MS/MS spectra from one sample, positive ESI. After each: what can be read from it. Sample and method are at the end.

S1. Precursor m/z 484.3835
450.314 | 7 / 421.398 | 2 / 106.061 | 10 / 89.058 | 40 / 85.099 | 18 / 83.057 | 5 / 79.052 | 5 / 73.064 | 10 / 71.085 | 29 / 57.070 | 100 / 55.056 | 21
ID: C24H54NO8+; most likely C24H50O8 as [M+NH4]+. No structure assigned. tR 2.3 min.
Annotated peaks: m/z 89.058 C4H9O2+ | m/z 73.064 C4H9O+ | m/z 71.085 C5H11+ | m/z 57.070 C4H9+ | m/z 55.056 C4H7+
Structure candidates for C24H50O8 [M+NH4]+, most likely first: CCCCCCCCCCOCCOCCOCCOCCOCCOCCOCCO 0.50 | CC(C)CCCCCCCOCCOCCOCCOCCOCCOCCOCCO 0.05 | CCCCCCCCOCCOCCOCCOCCOCCOCCOCCOCC 0.04 | none of these 0.41

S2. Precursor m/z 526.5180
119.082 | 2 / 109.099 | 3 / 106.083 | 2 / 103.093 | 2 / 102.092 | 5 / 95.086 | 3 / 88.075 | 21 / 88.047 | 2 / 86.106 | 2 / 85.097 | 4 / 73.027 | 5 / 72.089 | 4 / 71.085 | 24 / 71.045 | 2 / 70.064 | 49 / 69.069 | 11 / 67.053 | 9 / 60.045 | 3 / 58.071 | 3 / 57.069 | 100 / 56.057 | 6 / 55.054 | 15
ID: Ion formula C33H68NO3+; adduct and structure open. tR 2.7 min.
Annotated peaks: m/z 73.027 C3H5O2+ | m/z 71.085 C5H11+ | m/z 69.069 C5H9+ | m/z 67.053 C5H7+ | m/z 57.069 C4H9+ | m/z 55.054 C4H7+

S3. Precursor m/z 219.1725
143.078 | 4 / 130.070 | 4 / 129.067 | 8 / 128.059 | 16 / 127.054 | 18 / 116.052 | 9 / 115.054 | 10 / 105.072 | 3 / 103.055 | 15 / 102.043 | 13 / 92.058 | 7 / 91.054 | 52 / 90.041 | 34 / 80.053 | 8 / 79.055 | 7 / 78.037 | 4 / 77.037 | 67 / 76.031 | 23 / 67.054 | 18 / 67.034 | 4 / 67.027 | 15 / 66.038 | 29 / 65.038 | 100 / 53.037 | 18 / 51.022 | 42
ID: Ion formula C15H23O+; adduct and structure open. tR 1.8 min.
Annotated peaks: m/z 115.054 C9H7+ | m/z 103.055 C8H7+ | m/z 91.054 C7H7+ | m/z 79.055 C6H7+ | m/z 77.037 C6H5+ | m/z 67.054 C5H7+ | m/z 65.038 C5H5+ | m/z 53.037 C4H5+ | m/z 51.022 C4H3+

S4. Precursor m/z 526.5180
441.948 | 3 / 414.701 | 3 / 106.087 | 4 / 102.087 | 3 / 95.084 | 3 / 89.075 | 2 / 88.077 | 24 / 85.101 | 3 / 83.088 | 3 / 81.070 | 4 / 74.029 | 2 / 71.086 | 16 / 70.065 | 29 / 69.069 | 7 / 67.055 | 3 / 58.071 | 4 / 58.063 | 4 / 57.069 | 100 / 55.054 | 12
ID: Ion formula C33H68NO3+; adduct and structure open. tR 2.8 min.
Annotated peaks: m/z 81.070 C6H9+ | m/z 71.086 C5H11+ | m/z 69.069 C5H9+ | m/z 57.069 C4H9+ | m/z 55.054 C4H7+

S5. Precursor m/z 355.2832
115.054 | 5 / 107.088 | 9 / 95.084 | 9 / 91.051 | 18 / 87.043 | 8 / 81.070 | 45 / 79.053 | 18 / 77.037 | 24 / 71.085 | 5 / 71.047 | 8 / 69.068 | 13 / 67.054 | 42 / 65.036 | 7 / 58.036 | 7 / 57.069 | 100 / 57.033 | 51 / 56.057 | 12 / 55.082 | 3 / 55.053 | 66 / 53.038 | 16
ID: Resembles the [M+H]+ spectrum of MG 18:0 (m/z 359.3156); the precursor differs by -H4. Ion C21H39O4+, neutral C21H38O4. Treat the relationship as a lead only. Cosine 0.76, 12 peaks. tR 2.4 min.
Annotated peaks: m/z 115.054 C9H7+ | m/z 95.084 C7H11+ | m/z 81.070 C6H9+ | m/z 79.053 C6H7+ | m/z 77.037 C6H5+ | m/z 71.085 C5H11+ | m/z 71.047 C4H7O+ | m/z 69.068 C5H9+ | m/z 67.054 C5H7+ | m/z 57.069 C4H9+ | m/z 57.033 C3H5O+ | m/z 55.053 C4H7+ | m/z 53.038 C4H5+

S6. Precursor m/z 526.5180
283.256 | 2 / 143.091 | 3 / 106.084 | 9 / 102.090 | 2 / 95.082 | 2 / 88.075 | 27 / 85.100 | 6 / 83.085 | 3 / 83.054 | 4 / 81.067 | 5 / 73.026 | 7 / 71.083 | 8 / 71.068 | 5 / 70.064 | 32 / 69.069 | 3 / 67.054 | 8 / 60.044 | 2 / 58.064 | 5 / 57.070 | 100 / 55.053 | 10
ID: Ion formula C33H68NO3+; adduct and structure open. tR 2.8 min.
Annotated peaks: m/z 85.100 C6H13+ | m/z 67.054 C5H7+ | m/z 57.070 C4H9+ | m/z 55.053 C4H7+

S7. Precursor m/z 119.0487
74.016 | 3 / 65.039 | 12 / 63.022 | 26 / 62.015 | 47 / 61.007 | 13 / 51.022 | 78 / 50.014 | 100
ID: Ion formula C8H7O+; adduct and structure open. tR 2.2 min.
Annotated peaks: m/z 65.039 C5H5+ loss of C3H2O | m/z 63.022 C5H3+ loss of C3H4O | m/z 51.022 C4H3+ loss of C4H4O

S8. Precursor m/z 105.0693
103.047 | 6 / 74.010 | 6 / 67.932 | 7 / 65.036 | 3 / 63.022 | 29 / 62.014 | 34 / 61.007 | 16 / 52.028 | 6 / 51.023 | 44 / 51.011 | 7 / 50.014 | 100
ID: Ion formula C8H9+; adduct and structure open. tR 1.8 min.
Annotated peaks: m/z 63.022 C5H3+ loss of C3H6 | m/z 51.023 C4H3+ loss of C4H6

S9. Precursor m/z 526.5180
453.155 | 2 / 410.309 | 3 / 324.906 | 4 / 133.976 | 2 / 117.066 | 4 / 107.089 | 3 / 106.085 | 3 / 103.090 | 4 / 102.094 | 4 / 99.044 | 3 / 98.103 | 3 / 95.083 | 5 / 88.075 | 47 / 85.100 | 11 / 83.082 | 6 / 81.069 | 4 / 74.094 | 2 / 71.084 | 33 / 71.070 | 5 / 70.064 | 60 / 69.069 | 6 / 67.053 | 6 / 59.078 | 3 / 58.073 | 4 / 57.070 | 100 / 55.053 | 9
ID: Ion formula C33H68NO3+; adduct and structure open. tR 2.7 min.
Annotated peaks: m/z 85.100 C6H13+ | m/z 81.069 C6H9+ | m/z 71.084 C5H11+ | m/z 69.069 C5H9+ | m/z 67.053 C5H7+ | m/z 57.070 C4H9+ | m/z 55.053 C4H7+

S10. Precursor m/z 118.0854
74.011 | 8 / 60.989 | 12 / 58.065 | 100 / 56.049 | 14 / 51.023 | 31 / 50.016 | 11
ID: Ion formula C5H12NO2+; adduct and structure open. tR 1.2 min.
Annotated peaks: m/z 58.065 C3H8N+ loss of C2H4O2 | m/z 56.049 C3H6N+ loss of C2H6O2 | m/z 51.023 C4H3+ loss of CH9NO2

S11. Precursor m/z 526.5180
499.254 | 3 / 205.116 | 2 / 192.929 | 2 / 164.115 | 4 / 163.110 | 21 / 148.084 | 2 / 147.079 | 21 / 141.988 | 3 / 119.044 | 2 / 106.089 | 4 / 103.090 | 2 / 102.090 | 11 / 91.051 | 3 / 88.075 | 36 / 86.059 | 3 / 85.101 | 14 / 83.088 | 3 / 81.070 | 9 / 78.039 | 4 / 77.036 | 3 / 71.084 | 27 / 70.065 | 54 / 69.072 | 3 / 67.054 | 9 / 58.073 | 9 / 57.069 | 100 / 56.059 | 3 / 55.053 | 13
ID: Ion formula C33H68NO3+; adduct and structure open. tR 2.8 min.
Annotated peaks: m/z 163.110 C11H15O+ | m/z 85.101 C6H13+ | m/z 81.070 C6H9+ | m/z 71.084 C5H11+ | m/z 67.054 C5H7+ | m/z 57.069 C4H9+ | m/z 55.053 C4H7+

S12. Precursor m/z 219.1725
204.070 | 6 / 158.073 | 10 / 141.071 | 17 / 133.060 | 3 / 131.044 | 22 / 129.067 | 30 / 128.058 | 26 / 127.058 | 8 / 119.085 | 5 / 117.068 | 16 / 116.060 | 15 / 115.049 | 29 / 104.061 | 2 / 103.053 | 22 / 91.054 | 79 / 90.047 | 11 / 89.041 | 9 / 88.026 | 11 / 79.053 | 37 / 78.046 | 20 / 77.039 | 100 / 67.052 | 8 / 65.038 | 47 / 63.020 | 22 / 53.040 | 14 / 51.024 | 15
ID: Ion formula C15H23O+; adduct and structure open. tR 1.8 min.
Annotated peaks: m/z 119.085 C9H11+ | m/z 117.068 C9H9+ | m/z 103.053 C8H7+ | m/z 91.054 C7H7+ | m/z 79.053 C6H7+ | m/z 77.039 C6H5+ | m/z 65.038 C5H5+ | m/z 53.040 C4H5+ | m/z 51.024 C4H3+

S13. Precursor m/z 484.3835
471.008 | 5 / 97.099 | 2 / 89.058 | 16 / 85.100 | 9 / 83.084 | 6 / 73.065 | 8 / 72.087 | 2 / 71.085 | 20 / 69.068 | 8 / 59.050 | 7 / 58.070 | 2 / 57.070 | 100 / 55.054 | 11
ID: C24H54NO8+; most likely C24H50O8 as [M+NH4]+. No structure assigned. Likely class: Organooxygen compounds. tR 2.3 min.
Annotated peaks: m/z 89.058 C4H9O2+ | m/z 85.100 C6H13+ | m/z 83.084 C6H11+ | m/z 73.065 C4H9O+ | m/z 71.085 C5H11+ | m/z 59.050 C3H7O+ | m/z 57.070 C4H9+ | m/z 55.054 C4H7+
Structure candidates for C24H50O8 [M+NH4]+, most likely first: CCCCCCCCCCOCCOCCOCCOCCOCCOCCOCCO 0.50 | CC(C)CCCCCCCOCCOCCOCCOCCOCCOCCOCCO 0.05 | CCCCCCCCOCCOCCOCCOCCOCCOCCOCCOCC 0.04 | none of these 0.41

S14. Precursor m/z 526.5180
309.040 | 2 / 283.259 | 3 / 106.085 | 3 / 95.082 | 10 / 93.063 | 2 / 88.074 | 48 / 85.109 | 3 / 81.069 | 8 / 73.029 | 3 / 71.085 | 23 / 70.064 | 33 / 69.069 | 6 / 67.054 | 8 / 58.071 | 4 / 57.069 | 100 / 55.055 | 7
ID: Ion formula C33H68NO3+; adduct and structure open. tR 2.7 min.
Annotated peaks: m/z 81.069 C6H9+ | m/z 71.085 C5H11+ | m/z 69.069 C5H9+ | m/z 67.054 C5H7+ | m/z 57.069 C4H9+ | m/z 55.055 C4H7+

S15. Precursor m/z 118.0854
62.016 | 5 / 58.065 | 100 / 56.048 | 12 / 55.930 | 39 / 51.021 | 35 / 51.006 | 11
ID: Ion formula C5H12NO2+; adduct and structure open. tR 0.9 min.
Annotated peaks: m/z 58.065 C3H8N+ loss of C2H4O2 | m/z 56.048 C3H6N+ loss of C2H6O2

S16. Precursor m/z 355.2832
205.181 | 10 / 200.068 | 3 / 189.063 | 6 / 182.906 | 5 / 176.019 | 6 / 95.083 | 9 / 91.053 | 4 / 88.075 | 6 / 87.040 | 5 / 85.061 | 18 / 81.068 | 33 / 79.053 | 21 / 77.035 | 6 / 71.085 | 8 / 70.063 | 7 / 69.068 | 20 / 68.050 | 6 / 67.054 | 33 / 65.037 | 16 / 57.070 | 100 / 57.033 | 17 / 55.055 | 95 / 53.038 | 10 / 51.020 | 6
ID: Ion formula C21H39O4+; adduct and structure open. tR 2.5 min.
Annotated peaks: m/z 205.181 C11H25O3+ | m/z 81.068 C6H9+ | m/z 79.053 C6H7+ | m/z 71.085 C5H11+ | m/z 69.068 C5H9+ | m/z 67.054 C5H7+ | m/z 65.037 C5H5+ | m/z 57.070 C4H9+ | m/z 57.033 C3H5O+ | m/z 55.055 C4H7+ | m/z 53.038 C4H5+

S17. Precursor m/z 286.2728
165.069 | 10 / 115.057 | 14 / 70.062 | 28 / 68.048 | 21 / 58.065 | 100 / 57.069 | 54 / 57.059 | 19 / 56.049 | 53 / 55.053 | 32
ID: Ion formula C17H36NO2+; adduct and structure open. tR 2.1 min.
Annotated peaks: m/z 68.048 C4H6N+ | m/z 58.065 C3H8N+ | m/z 57.069 C4H9+ | m/z 56.049 C3H6N+ | m/z 55.053 C4H7+

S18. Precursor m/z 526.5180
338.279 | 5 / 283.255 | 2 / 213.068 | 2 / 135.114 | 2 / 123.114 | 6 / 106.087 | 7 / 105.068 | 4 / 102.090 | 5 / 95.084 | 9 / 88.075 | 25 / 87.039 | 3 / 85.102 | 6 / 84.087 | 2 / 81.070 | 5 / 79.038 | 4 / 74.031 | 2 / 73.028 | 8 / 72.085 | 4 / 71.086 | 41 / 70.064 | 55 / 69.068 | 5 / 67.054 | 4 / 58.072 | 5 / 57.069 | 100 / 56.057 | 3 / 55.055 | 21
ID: Ion formula C33H68NO3+; adduct and structure open. tR 2.8 min.
Annotated peaks: m/z 105.068 C8H9+ | m/z 95.084 C7H11+ | m/z 85.102 C6H13+ | m/z 81.070 C6H9+ | m/z 79.038 C2H7O3+ | m/z 73.028 C3H5O2+ | m/z 71.086 C5H11+ | m/z 67.054 C5H7+ | m/z 57.069 C4H9+ | m/z 55.055 C4H7+

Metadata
Source: Antarctic bacteria
Mass spectrometer: Agilent QTOF
Study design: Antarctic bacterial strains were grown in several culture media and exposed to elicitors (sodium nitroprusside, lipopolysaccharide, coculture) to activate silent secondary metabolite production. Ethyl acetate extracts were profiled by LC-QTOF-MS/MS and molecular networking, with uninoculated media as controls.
Treatment: lipopolysaccharide (LPS)
Medium: ES
Dataset: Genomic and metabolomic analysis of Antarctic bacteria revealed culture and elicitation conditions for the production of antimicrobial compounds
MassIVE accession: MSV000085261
